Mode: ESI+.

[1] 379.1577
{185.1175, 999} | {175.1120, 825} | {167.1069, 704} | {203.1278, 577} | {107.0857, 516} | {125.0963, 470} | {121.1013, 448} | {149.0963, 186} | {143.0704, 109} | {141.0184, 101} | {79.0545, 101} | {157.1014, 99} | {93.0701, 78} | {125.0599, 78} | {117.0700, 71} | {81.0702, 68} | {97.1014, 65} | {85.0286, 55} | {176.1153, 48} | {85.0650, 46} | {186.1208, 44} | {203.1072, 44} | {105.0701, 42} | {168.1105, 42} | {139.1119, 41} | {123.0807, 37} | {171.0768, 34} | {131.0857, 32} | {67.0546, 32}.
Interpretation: Ion C16H27O10+, likely [M+H]+ of C16H26O10; structure open. tR 2.1 min.
Fragment ions: 79.0545 C6H7+ | 81.0702 C6H9+ | 85.0286 C4H5O2+ | 85.0650 C5H9O+ | 93.0701 C7H9+ | 97.1014 C7H13+ | 105.0701 C8H9+ | 107.0857 C8H11+ | 117.0700 C9H9+ | 121.1013 C9H13+ | 125.0599 C7H9O2+ | 125.0963 C8H13O+ | 139.1119 C9H15O+ | 141.0184 C6H5O4+ | 143.0704 C7H11O3+ | 149.0963 C10H13O+ | 157.1014 C12H13+ | 167.1069 C10H15O2+ | 175.1120 C12H15O+ | 185.1175 C10H17O3+ | 203.1072 C13H15O2+ | 203.1278 C10H19O4+

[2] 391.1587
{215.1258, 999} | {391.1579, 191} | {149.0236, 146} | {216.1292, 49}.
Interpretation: Ion C15H28NaO10+, likely [M+Na]+ of C15H28O10; structure open. Likely class: Organooxygen compounds. tR 1.6 min.
Fragment ions: 149.0236 C8H5O3+ | 215.1258 C9H20NaO4+ | 391.1579 C15H28NaO10+ (precursor)

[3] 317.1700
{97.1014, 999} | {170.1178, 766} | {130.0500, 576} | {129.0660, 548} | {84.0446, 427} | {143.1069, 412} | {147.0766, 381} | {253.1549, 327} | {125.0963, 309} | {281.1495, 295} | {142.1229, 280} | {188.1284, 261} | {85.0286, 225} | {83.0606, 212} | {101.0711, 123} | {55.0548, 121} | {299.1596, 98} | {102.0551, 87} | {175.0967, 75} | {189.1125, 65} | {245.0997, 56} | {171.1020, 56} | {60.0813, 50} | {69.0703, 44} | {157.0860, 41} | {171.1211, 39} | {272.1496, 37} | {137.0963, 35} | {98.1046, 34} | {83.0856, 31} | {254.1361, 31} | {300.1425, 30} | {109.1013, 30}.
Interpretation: Ion C14H25N2O6+, likely [M+H]+ of C14H24N2O6; structure open. Likely class: Carboxylic acids and derivatives. tR 2.0 min.
Fragment ions: 55.0548 C4H7+ | 60.0813 C3H10N+ | 69.0703 C5H9+ | 83.0606 C4H7N2+ | 84.0446 C4H6NO+ | 85.0286 C4H5O2+ | 97.1014 C7H13+ | 101.0711 C4H9N2O+ | 102.0551 C4H8NO2+ | 125.0963 C8H13O+ | 129.0660 C5H9N2O2+ | 130.0500 C5H8NO3+ | 142.1229 C8H16NO+ | 143.1069 C8H15O2+ | 147.0766 C5H11N2O3+ | 157.0860 C8H13O3+ | 170.1178 C9H16NO2+ | 171.1020 C9H15O3+ | 175.0967 C8H15O4+ | 188.1284 C9H18NO3+ | 189.1125 C9H17O4+ | 253.1549 C13H21N2O3+ | 281.1495 C14H21N2O4+ | 299.1596 C14H23N2O5+

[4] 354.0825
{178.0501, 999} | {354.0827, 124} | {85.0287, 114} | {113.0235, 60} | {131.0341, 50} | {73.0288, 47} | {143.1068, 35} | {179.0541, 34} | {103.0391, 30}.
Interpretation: The ion is C15H16NO9+. Likely class: Organooxygen compounds. tR 1.9 min.
Fragment ions: 73.0288 C3H5O2+ | 85.0287 C4H5O2+ | 113.0235 C5H5O3+ | 131.0341 C5H7O4+ | 178.0501 C9H8NO3+ | 354.0827 C15H16NO9+ (precursor)

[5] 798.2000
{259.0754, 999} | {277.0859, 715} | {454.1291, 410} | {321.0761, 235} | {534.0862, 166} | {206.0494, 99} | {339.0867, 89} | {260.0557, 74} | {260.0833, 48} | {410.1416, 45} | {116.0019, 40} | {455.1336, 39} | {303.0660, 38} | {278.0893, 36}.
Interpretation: Unknown. tR 1.8 min.

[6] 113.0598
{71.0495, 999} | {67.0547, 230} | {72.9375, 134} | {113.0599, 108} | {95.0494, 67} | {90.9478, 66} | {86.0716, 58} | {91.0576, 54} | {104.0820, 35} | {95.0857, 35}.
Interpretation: The ion is C6H9O2+. Possibly formed in the source. tR 1.5 min.
Fragment ions: 67.0547 C5H7+ | 71.0495 C4H7O+ | 95.0494 C6H7O+ | 113.0599 C6H9O2+ (precursor)

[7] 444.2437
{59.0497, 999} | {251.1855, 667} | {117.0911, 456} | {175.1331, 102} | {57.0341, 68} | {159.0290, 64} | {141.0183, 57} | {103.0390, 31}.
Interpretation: Ion C18H38NO11+, likely [M+NH4]+ of C18H34O11; structure open. Likely class: Organooxygen compounds. tR 2.2 min.
Fragment ions: 57.0341 C3H5O+ | 59.0497 C3H7O+ | 117.0911 C6H13O2+ | 141.0183 C6H5O4+ | 159.0290 C6H7O5+ | 175.1331 C9H19O3+ | 251.1855 C12H27O5+

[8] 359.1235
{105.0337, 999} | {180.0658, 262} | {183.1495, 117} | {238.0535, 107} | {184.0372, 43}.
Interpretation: The ion is C18H19N2O6+. Likely class: Benzene and substituted derivatives. tR 1.6 min.
Candidates for C9H9NO3 [2M+H]+, with the chance of each: Hippuric acid, O=C(O)CNC(=O)c1ccccc1 0.30 | other 0.70
Fragment ions: 105.0337 C7H5O+ | 180.0658 C9H10NO3+

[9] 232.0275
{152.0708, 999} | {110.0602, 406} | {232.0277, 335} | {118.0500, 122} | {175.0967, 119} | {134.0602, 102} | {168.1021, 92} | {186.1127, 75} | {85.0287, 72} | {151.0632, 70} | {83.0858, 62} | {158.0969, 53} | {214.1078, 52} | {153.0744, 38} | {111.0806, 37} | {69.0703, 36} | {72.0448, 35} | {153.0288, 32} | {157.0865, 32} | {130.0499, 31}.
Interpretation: Ion C8H10NO5S+, likely [M+H]+ of C8H9NO5S; structure open. tR 1.8 min.
Candidates for C8H9NO5S [M+H]+, with the chance of each: Paracetamol sulfate, CC(=O)Nc1ccc(OS(=O)(=O)O)cc1 0.28 | CC(=O)c1cc(N)ccc1OS(=O)(=O)O (in silico) 0.05 | other 0.67
Fragment ions: 85.0287 C4H5O2+ | 110.0602 C6H8NO+ | 118.0500 C4H8NO3+ | 134.0602 C8H8NO+ | 152.0708 C8H10NO2+ | 232.0277 C8H10NO5S+ (precursor)

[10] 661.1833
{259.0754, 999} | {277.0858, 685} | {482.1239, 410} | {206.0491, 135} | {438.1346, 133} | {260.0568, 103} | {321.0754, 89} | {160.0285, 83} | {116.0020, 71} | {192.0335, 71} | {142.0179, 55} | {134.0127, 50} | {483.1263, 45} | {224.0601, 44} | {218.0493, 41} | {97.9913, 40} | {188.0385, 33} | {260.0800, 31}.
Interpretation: No annotation. tR 1.5 min.

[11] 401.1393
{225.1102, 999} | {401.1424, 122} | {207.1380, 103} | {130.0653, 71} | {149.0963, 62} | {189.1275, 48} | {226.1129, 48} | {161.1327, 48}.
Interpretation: Unknown. tR 2.1 min.

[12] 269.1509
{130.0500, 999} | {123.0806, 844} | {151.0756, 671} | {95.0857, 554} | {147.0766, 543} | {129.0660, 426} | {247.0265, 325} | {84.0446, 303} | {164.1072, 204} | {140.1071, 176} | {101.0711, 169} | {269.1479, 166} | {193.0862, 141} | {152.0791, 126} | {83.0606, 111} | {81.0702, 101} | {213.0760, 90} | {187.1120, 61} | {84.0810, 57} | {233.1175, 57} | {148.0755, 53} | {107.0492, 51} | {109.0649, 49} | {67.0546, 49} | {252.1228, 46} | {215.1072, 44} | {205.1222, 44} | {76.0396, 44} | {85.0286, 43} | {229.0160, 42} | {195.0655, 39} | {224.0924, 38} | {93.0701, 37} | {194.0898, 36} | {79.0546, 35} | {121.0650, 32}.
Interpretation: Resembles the [M+H]+ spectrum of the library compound (CC=CC=CC(=O)NC(CCC(N)=O)C(=O)O, m/z 241.1183); the precursor differs by +C2H4. That gives C13H20N2O4 ([M+H]+). The formula is firmer than the structure. tR 2.3 min.
Fragment ions: 67.0546 C5H7+ | 81.0702 C6H9+ | 83.0606 C4H7N2+ | 84.0446 C4H6NO+ | 85.0286 C4H5O2+ | 95.0857 C7H11+ | 101.0711 C4H9N2O+ | 109.0649 C7H9O+ | 121.0650 C8H9O+ | 123.0806 C8H11O+ | 129.0660 C5H9N2O2+ | 130.0500 C5H8NO3+ | 140.1071 C8H14NO+ | 147.0766 C5H11N2O3+ | 151.0756 C9H11O2+ | 224.0924 C11H14NO4+ | 252.1228 C13H18NO4+ | 269.1479 C13H21N2O4+ (precursor)

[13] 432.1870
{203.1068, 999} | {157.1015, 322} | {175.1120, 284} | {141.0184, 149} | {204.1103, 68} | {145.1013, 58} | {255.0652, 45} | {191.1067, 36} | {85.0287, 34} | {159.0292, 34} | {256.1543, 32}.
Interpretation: Ion C19H30NO10+, likely [M+NH4]+ of C19H26O10; structure open. tR 2.2 min.
Fragment ions: 141.0184 C6H5O4+ | 145.1013 C11H13+ | 157.1015 C12H13+ | 175.1120 C12H15O+ | 203.1068 C13H15O2+

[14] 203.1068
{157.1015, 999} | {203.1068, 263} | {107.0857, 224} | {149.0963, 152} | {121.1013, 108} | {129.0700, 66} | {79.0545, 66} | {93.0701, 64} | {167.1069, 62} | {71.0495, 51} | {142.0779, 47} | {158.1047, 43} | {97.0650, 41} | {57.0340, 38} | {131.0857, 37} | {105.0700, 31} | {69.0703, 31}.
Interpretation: The ion is C13H15O2+. Possibly an in-source product of scan 13. tR 2.2 min.
Fragment ions: 71.0495 C4H7O+ | 79.0545 C6H7+ | 93.0701 C7H9+ | 97.0650 C6H9O+ | 107.0857 C8H11+ | 121.1013 C9H13+ | 129.0700 C10H9+ | 149.0963 C10H13O+ | 157.1015 C12H13+ | 203.1068 C13H15O2+ (precursor)

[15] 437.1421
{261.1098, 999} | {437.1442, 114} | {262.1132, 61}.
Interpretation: The ion is C19H26NaO10+. tR 2.1 min.
Fragment ions: 261.1098 C13H18NaO4+ | 437.1442 C19H26NaO10+ (precursor)

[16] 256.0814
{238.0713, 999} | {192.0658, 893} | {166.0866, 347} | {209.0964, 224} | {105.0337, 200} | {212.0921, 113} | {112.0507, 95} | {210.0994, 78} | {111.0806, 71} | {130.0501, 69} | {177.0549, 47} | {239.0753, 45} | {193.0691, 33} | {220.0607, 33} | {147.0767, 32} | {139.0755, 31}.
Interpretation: Ion C11H14NO6+, likely [M+H]+ of C11H13NO6; structure open. Likely class: Carboxylic acids and derivatives. tR 1.5 min.
Candidates for C11H13NO6 [M+H]+, with the chance of each: Caramboxin, COc1cc(O)c(C(=O)O)c(CC(N)C(=O)O)c1 0.23 | other 0.77
Fragment ions: 105.0337 C7H5O+ | 111.0806 C7H11O+ | 130.0501 C5H8NO3+ | 166.0866 C9H12NO2+ | 177.0549 C10H9O3+ | 192.0658 C10H10NO3+ | 212.0921 C10H14NO4+ | 238.0713 C11H12NO5+

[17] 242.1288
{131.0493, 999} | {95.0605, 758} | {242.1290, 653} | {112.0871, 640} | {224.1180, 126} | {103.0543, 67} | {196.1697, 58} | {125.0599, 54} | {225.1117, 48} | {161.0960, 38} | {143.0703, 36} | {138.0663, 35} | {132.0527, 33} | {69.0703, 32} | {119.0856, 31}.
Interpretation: The ion is C14H16N3O+. Likely class: Cinnamic acids and derivatives. tR 2.2 min.
Fragment ions: 95.0605 C5H7N2+ | 103.0543 C8H7+ | 112.0871 C5H10N3+ | 131.0493 C9H7O+ | 224.1180 C14H14N3+ | 242.1290 C14H16N3O+ (precursor)

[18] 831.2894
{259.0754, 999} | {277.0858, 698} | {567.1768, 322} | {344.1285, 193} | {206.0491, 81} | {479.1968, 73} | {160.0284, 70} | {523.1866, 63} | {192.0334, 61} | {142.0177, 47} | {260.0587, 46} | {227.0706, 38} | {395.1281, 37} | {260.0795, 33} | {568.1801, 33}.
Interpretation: No annotation. tR 1.7 min.

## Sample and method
Sample origin: Homo sapiens
Mass spectrometer: Q Exactive
Sample: method: C18 positive ESI, Q Exactive; extract: methanol; clinical group: healthy; material: urine
Study: Amerindians UrbanizationGradient
